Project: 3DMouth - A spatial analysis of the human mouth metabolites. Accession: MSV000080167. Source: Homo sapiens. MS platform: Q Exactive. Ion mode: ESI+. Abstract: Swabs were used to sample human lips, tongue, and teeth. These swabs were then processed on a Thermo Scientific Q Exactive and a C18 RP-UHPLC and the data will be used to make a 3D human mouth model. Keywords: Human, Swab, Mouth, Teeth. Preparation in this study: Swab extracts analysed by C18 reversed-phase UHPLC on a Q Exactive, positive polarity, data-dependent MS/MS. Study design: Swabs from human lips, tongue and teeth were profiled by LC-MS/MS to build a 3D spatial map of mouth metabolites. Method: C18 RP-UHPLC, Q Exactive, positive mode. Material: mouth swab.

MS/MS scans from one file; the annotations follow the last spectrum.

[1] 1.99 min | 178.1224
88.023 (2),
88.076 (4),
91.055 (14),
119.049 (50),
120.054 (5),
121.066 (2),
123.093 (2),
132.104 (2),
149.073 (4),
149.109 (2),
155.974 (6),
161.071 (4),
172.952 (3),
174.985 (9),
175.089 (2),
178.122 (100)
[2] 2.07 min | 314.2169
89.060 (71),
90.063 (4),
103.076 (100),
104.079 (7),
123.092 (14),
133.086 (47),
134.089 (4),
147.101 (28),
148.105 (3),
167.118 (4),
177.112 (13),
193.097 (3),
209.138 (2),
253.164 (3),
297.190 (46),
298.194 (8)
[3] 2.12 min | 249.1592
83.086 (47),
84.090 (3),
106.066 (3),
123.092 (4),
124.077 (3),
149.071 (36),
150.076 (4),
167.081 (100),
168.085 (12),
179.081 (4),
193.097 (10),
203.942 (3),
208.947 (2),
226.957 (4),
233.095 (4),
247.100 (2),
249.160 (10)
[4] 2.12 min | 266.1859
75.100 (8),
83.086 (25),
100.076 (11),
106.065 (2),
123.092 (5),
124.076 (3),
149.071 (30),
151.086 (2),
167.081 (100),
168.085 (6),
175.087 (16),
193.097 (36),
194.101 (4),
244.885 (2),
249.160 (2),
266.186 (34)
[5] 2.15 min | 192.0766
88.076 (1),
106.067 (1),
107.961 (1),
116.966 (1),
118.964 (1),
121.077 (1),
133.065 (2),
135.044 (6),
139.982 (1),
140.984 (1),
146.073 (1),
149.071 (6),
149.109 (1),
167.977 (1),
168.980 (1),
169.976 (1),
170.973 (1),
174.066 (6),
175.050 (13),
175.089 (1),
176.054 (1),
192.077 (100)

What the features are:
1 (178.1224): Composition C11H16NO+; not identified further.
Annotated peaks: 178.122: precursor | 119.049: C8H7O+ (loss of C3H9N) | 91.055: C7H7+ (loss of C4H9NO) | 88.076: C4H10NO+ (loss of C7H6)
2 (314.2169): Ion C13H32NO7+, likely [M+NH4]+ of C13H28O7; structure open. Class: Organooxygen compounds.
Annotated peaks: 297.190: C13H29O7+ (loss of NH3) | 147.101: C7H15O3+ (loss of C6H17NO4) | 103.076: C5H11O2+ | 89.060: C4H9O2+
Possible structures for C13H28O7 [M+NH4]+ (probability): hexaethylene glycol monomethyl ether, COCCOCCOCCOCCOCCOCCO, p=50% | something else, p=50%
3 (249.1592): Ion C14H21N2O2+, likely [M+H]+ of C14H20N2O2; structure open.
Annotated peaks: 249.160: precursor | 193.097: C10H13N2O2+ (loss of C4H8) | 167.081: C8H11N2O2+ (loss of C6H10) | 149.071: C8H9N2O+ (loss of C6H12O) | 123.092: C7H11N2+ (loss of C7H10O2) | 83.086: C6H11+ (loss of C8H10N2O2)
4 (266.1859): Composition C14H24N3O2+; not identified further. Class: Benzene and substituted derivatives.
Annotated peaks: 266.186: precursor | 193.097: C10H13N2O2+ (loss of C4H11N) | 167.081: C8H11N2O2+ (loss of C6H13N) | 149.071: C8H9N2O+ (loss of C6H15NO) | 123.092: C7H11N2+ (loss of C7H13NO2) | 100.076: C5H10NO+ (loss of C9H14N2O) | 83.086: C6H11+ (loss of C8H13N3O2)
5 (192.0766): Ion C9H10N3O2+, likely [M+H]+ of C9H9N3O2; structure open.
Annotated peaks: 192.077: precursor | 175.050: C9H7N2O2+ (loss of NH3) | 174.066: C9H8N3O+ (loss of H2O) | 149.071: C8H9N2O+ (loss of HNCO) | 146.073: C8H8N3+ (loss of CH2O2) | 135.044: C8H7O2+ (loss of CH3N3) | 121.077: C7H9N2+ (loss of C2HNO2) | 106.067: C7H8N+ (loss of C2H2N2O2)
